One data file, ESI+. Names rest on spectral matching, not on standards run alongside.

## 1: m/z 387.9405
60.056 : 758, 70.065 : 17, 80.050 : 21, 86.096 : 44, 171.055 : 27, 229.096 : 32, 248.965 : 22, 249.973 : 90, 265.992 : 26, 267.000 : 37, 308.014 : 54 = C11H11BrN5O+ (HBr lost), 309.021 : 107 = C11H12BrN5O+•, 328.892 : 999 = C10H7Br2N2O+ (CH5N3 lost), 387.940 : 103 = C11H12Br2N5O+ precursor
Best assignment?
Likely formula C11H11Br2N5O ([M+H]+, ion C11H12Br2N5O+). Estimated probability 0.97. Eluted at 159 s.
Ranked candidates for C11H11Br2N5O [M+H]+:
  cylindradine A, NC1=NC2c3[nH]c(Br)c(Br)c3C(=O)N3CCCC23N1 (17%)
  Dibromoisophakellin, N=C1NC2c3c([nH]c(Br)c3Br)C(=O)N3CCCC23N1 (13%)
  Dibromophakellin - CASMI2016 Category 1 - Challenge 6, NC1=NC2n3c(cc(Br)c3Br)C(=O)N3CCCC23N1 (6%)
  not listed (64%)

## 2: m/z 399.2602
70.065 : 404 = C4H8N+, 72.081 : 330 = C4H10N+, 86.096 : 999 = C5H12N+, 116.070 : 531 = C5H10NO2+, 143.118 : 131 = C7H15N2O+, 157.133 : 294 = C8H17N2O+, 171.113 : 139 = C8H15N2O2+, 173.092 : 543 = C7H13N2O3+, 183.149 : 189 = C10H19N2O+, 185.128 : 334 = C9H17N2O2+, 199.180 : 136 = C11H23N2O+, 211.144 : 118 = C11H19N2O2+ (C8H16N2O3 lost), 284.197 : 109 = C14H26N3O3+ (C5H9NO2 lost), 286.176 : 121 = C13H24N3O4+ (C6H11NO lost)
Which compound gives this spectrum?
Likely formula C19H34N4O5 ([M+H]+, ion C19H35N4O5+). Estimated probability 0.96. Eluted at 156 s.
Ranked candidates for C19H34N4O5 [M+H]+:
  CCC(C)C(N)C(=O)NC(C)C(=O)NC(C(=O)N1CCCC1C(=O)O)C(C)C (5%)
  CC(C)CC(NC(=O)C(C)N)C(=O)NC(C(=O)N1CCCC1C(=O)O)C(C)C (in silico) (3%)
  CCC(C)C(NC(=O)C(C)N)C(=O)NC(C(=O)N1CCCC1C(=O)O)C(C)C (in silico) (3%)
  not listed (89%)

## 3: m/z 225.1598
56.050 : 12, 84.044 : 37, 84.081 : 67 = C5H10N+ (C7H11NO2 lost), 86.096 : 59 = C5H12N+ (C7H9NO2 lost), 96.081 : 250 = C6H10N+ (C6H11NO2 lost), 111.092 : 49 = C6H11N2+ (C6H10O2 lost), 129.066 : 24, 136.111 : 12, 152.144 : 14, 153.138 : 18, 181.170 : 999 = C11H21N2+ (CO2 lost), 197.128 : 21, 225.160 : 853 = C12H21N2O2+ precursor
Annotation?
Best ion formula, uncertain: C12H21N2O2+. Estimated probability 0.76. Eluted at 152 s.

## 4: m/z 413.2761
69.070 : 32, 70.065 : 96 = C4H8N+, 72.081 : 125 = C4H10N+, 86.096 : 999 = C5H12N+, 116.071 : 885 = C5H10NO2+, 129.102 : 15, 171.149 : 87 = C9H19N2O+, 185.127 : 19, 187.108 : 839 = C8H15N2O3+, 199.145 : 93 = C10H19N2O2+, 199.180 : 629 = C11H23N2O+, 215.139 : 20, 227.175 : 558 = C12H23N2O2+ (C8H14N2O3 lost), 298.213 : 142 = C15H28N3O3+ (C5H9NO2 lost)
What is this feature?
Likely formula C20H36N4O5 ([M+H]+, ion C20H37N4O5+). Class: Polypeptides. Estimated probability 0.99. Eluted at 152 s.
Ranked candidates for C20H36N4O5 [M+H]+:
  CC(C)CC(N)C(=O)NC(CC(C)C)C(=O)NC(C)C(=O)N1CCCC1C(=O)O (18%)
  CCC(C)C(N)C(=O)NC(CC(C)C)C(=O)NC(C)C(=O)N1CCCC1C(=O)O (4%)
  CCC(C)C(NC(=O)C(N)CC(C)C)C(=O)NC(C)C(=O)N1CCCC1C(=O)O (in silico) (4%)
  not listed (74%)

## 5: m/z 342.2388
70.065 : 994 = C4H8N+, 72.081 : 42, 86.096 : 297 = C5H12N+, 98.060 : 26 = C5H8NO+, 116.071 : 19, 120.081 : 23, 126.055 : 28 = C6H8NO2+, 132.102 : 24 = C6H14NO2+, 183.149 : 200 = C10H19N2O+ (C7H13NO3 lost), 197.129 : 17, 201.124 : 13, 211.144 : 141 = C11H19N2O2+ (C6H13NO2 lost), 229.155 : 999 = C11H21N2O3+ (C6H11NO lost), 342.239 : 129 = C17H32N3O4+ precursor
What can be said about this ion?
diprotin A, C17H31N3O4, [M+H]+, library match (level 2). SMILES C(NC(=O)C1CCCN1C(=O)C(N)C(C)CC)(C(=O)O)C(C)CC A positional isomer or stereoisomer could give the same spectrum. Eluted at 168 s.

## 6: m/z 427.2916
70.065 : 112 = C4H8N+, 72.081 : 599 = C4H10N+, 86.096 : 625 = C5H12N+, 116.070 : 530 = C5H10NO2+, 171.149 : 116 = C9H19N2O+, 185.165 : 677 = C10H21N2O+, 197.128 : 23, 199.144 : 170 = C10H19N2O2+, 213.160 : 999 = C11H21N2O2+, 215.139 : 322 = C10H19N2O3+, 229.155 : 43 = C11H21N2O3+ (C10H18N2O2 lost), 233.083 : 97, 267.207 : 47 = C15H27N2O2+ (C6H12N2O3 lost), 312.227 : 140 = C16H30N3O3+ (C5H9NO2 lost)
What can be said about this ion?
Likely formula C21H38N4O5 ([M+H]+, ion C21H39N4O5+). Estimated probability 0.99. Eluted at 170 s.
Ranked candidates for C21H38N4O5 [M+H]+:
  CC(C)CC(N)C(=O)NC(C(=O)NC(C(=O)N1CCCC1C(=O)O)C(C)C)C(C)C (in silico) (5%)
  CCC(C)C(N)C(=O)NC(C(=O)NC(C(=O)N1CCCC1C(=O)O)C(C)C)C(C)C (in silico) (5%)
  not listed (90%)

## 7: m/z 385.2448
55.055 : 30, 70.065 : 200 = C4H8N+, 72.081 : 999 = C4H10N+, 86.096 : 569 = C5H12N+, 102.091 : 91 = C5H12NO+, 116.071 : 783 = C5H10NO2+, 129.102 : 31, 143.118 : 37, 157.097 : 33, 171.113 : 152 = C8H15N2O2+, 215.139 : 43 = C10H19N2O3+ (C8H14N2O2 lost), 225.159 : 80 = C12H21N2O2+ (C6H12N2O3 lost), 253.166 : 23, 270.180 : 113 = C13H24N3O3+ (C5H9NO2 lost)
Identity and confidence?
Likely formula C18H32N4O5 ([M+H]+, ion C18H33N4O5+). Estimated probability 0.97. Eluted at 158 s.

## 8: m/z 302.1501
70.065 : 215, 114.055 : 215, 116.071 : 207, 125.071 : 32, 130.065 : 118, 132.081 : 233 = C9H10N+ (C7H10N2O3 lost), 144.081 : 159 = C10H10N+ (C6H10N2O3 lost), 159.092 : 999 = C10H11N2+ (C6H9NO3 lost), 170.060 : 278 = C11H8NO+ (C5H12N2O2 lost), 171.076 : 65, 172.076 : 62, 257.128 : 43 = C15H17N2O2+ (CH3NO lost), 285.123 : 449 = C16H17N2O3+ (NH3 lost), 302.150 : 50 = C16H20N3O3+ precursor
What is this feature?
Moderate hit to trp-pro, NC(Cc1c[nH]c2ccccc12)C(=O)N1CCCC1C(=O)O; C16H19N3O3 as [M+H]+. The formula is firmer than the structure. Eluted at 153 s.

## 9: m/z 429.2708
70.065 : 94 = C4H8N+, 72.081 : 618 = C4H10N+, 86.096 : 999 = C5H12N+, 116.071 : 470 = C5H10NO2+, 160.034 : 104 = C4H6N3O4+, 173.128 : 96 = C8H17N2O2+, 183.112 : 186 = C9H15N2O2+, 187.144 : 186 = C9H19N2O2+, 197.128 : 305 = C10H17N2O2+, 201.123 : 95 = C9H17N2O3+, 215.139 : 323 = C10H19N2O3+, 229.154 : 85 = C11H21N2O3+, 251.174 : 41, 296.197 : 238 = C15H26N3O3+ (C5H11NO3 lost)
Annotation?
Ion formula C20H37N4O6+; adduct and structure open. Estimated probability 1.00. Eluted at 163 s.

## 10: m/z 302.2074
69.070 : 32, 70.065 : 22, 75.055 : 17, 86.096 : 999 = C5H12N+, 102.091 : 23, 120.081 : 13, 132.102 : 103 = C6H14NO2+ (C8H14N2O2 lost), 143.118 : 213 = C7H15N2O+ (C7H13NO3 lost), 159.091 : 12, 170.060 : 12, 171.113 : 139 = C8H15N2O2+ (C6H13NO2 lost), 189.123 : 136 = C8H17N2O3+ (C6H11NO lost), 302.204 : 20 = C14H28N3O4+ precursor
Identity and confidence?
Likely formula C14H27N3O4 ([M+H]+, ion C14H28N3O4+). Estimated probability 0.99. Eluted at 162 s.
Ranked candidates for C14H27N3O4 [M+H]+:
  CC(C)CC(N)C(=O)NCC(=O)NC(CC(C)C)C(=O)O (13%)
  Leu-Gly-Ile, CCC(C)C(NC(=O)CNC(=O)C(N)CC(C)C)C(=O)O (8%)
  Ile-Gly-Leu, CCC(C)C(N)C(=O)NCC(=O)NC(CC(C)C)C(=O)O (7%)
  Ile-Gly-Ile, CCC(C)C(N)C(=O)NCC(=O)NC(C(=O)O)C(C)CC (5%)
  not listed (67%)

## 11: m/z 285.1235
70.065 : 818 = C4H8N+, 72.081 : 86 = C4H10N+, 84.081 : 61 = C5H10N+, 86.096 : 339, 114.055 : 999 = C5H8NO2+ (C11H9NO lost), 116.071 : 63 = C5H10NO2+ (C11H7NO lost), 129.102 : 191, 130.065 : 475 = C9H8N+ (C7H9NO3 lost), 144.081 : 532 = C10H10N+ (C6H7NO3 lost), 170.060 : 831 = C11H8NO+ (C5H9NO2 lost), 172.076 : 217 = C11H10NO+ (C5H7NO2 lost), 239.117 : 46, 257.128 : 70 = C15H17N2O2+ (CO lost), 285.124 : 345 = C16H17N2O3+ precursor
Which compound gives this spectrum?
Ion formula C16H17N2O3+; adduct and structure open. Estimated probability 0.99. Eluted at 155 s.

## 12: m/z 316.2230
69.070 : 41 = C5H9+, 70.065 : 29, 72.081 : 12, 86.096 : 999 = C5H12N+, 87.100 : 17, 102.091 : 11, 132.102 : 123 = C6H14NO2+ (C9H16N2O2 lost), 148.004 : 24, 157.134 : 370 = C8H17N2O+ (C7H13NO3 lost), 185.128 : 229 = C9H17N2O2+ (C6H13NO2 lost), 203.139 : 159 = C9H19N2O3+ (C6H11NO lost)
Annotation?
Likely formula C15H29N3O4 ([M+H]+, ion C15H30N3O4+). Estimated probability 1.00. Eluted at 161 s.
Ranked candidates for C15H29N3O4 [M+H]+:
  Leu-Ala-Leu, CC(C)CC(N)C(=O)NC(C)C(=O)NC(CC(C)C)C(=O)O (13%)
  not listed (87%)

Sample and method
Source given for the study: environmental samples
MS platform: Q Exactive
Method: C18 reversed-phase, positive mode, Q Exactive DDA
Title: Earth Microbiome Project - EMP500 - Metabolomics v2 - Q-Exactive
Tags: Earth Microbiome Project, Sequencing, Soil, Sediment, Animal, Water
